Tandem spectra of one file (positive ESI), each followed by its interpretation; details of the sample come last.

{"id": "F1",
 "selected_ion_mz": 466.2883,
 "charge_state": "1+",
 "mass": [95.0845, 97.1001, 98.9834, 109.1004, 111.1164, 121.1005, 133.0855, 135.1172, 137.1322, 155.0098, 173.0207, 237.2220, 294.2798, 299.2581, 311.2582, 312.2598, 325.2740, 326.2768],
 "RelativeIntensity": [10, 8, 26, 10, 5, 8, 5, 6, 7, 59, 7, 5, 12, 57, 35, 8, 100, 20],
 "assignment": ["C7H11+", "C7H13+", "H4O4P+", "C8H13+", "C8H15+", "C9H13+", "C6H13O3+", "C10H15+", "C10H17+", "C3H8O5P+", "", "C16H29O+", "C19H36NO+ (loss of C3H9O6P)", "C18H35O3+ (loss of C4H10NO4P)", "C19H35O3+ (loss of C3H10NO4P)", "", "C20H37O3+ (loss of C2H8NO4P)", ""]}
Annotation: Level 3: LPE 17:1 | C22H44NO7P | [M+H]+. Retention time: 10.5 min.

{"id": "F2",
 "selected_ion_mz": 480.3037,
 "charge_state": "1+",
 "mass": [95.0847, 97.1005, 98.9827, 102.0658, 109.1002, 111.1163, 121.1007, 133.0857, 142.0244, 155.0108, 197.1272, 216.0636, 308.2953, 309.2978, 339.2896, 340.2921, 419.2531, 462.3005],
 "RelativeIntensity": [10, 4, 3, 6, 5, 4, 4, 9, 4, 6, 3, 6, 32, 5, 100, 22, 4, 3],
 "assignment": ["C7H11+", "C7H13+", "", "", "C8H13+", "", "", "C6H13O3+", "", "", "", "", "C20H38NO+ (loss of C3H9O6P)", "", "C21H39O3+ (loss of C2H8NO4P)", "", "C21H40O6P+ (loss of C2H7NO)", ""]}
Annotation: LPE 18:1, C23H46NO7P, [M+H]+; lysophosphatidylethanolamine by its class-specific fragments. The chain is known only by its carbons and double bonds. Retention time: 10.9 min.

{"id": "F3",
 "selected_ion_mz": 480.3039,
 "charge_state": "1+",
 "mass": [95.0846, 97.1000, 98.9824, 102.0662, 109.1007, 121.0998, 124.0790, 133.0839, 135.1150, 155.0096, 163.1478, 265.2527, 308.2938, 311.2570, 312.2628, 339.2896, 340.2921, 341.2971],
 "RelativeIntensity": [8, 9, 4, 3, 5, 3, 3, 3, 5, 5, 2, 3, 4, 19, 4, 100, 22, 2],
 "assignment": ["C7H11+", "C7H13+", "", "", "C8H13+", "", "", "", "C10H15+", "C3H8O5P+", "", "", "", "C19H35O3+ (loss of C4H12NO4P)", "", "C21H39O3+ (loss of C2H8NO4P)", "", ""]}
Annotation: Level 3: LPE 18:1 | C23H46NO7P | [M+H]+. Retention time: 10.7 min.

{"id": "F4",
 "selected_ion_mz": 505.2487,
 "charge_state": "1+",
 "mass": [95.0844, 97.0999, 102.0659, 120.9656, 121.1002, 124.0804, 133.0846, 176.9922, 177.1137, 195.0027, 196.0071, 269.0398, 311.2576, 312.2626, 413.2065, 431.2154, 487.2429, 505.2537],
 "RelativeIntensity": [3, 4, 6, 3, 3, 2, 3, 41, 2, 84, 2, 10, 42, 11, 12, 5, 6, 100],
 "assignment": ["", "C7H13+", "", "", "C9H13+", "", "C6H13O3+", "", "", "", "", "", "C19H35O3+ (loss of C3H8NaO6P)", "", "", "", "C22H41NaO8P+ (loss of H2O)", "C22H43NaO9P+ precursor"]}
Annotation: Lipid LPG 16:1 (C22H43O9P, [M+Na]+); chains and positions are not fixed. Confidence 0.96. Retention time: 10.4 min.

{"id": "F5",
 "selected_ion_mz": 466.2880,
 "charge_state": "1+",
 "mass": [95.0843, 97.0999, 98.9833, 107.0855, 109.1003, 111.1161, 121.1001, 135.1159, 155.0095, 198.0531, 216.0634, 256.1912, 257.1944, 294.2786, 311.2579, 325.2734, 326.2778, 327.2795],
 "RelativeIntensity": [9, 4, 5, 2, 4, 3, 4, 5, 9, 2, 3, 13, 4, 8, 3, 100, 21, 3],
 "assignment": ["C7H11+", "C7H13+", "H4O4P+", "", "C8H13+", "", "C9H13+", "C10H15+", "C3H8O5P+", "", "", "C14H26NO3+", "", "C19H36NO+ (loss of C3H9O6P)", "", "C20H37O3+ (loss of C2H8NO4P)", "", ""]}
Annotation: [M+H]+ of LPE 17:1, C22H44NO7P (rule-based lipid annotation). Double-bond position and branching are not determined. Retention time: 10.2 min.

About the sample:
Organism: Photorhabdus or Xenorhabdus
Instrument: impact
Preparation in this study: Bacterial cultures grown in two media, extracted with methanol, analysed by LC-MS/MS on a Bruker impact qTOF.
Extract: methanol
Material: bacterial culture extract
Method: Bruker impact qTOF LC-MS/MS
Dataset: PhotoXeno Thai screen
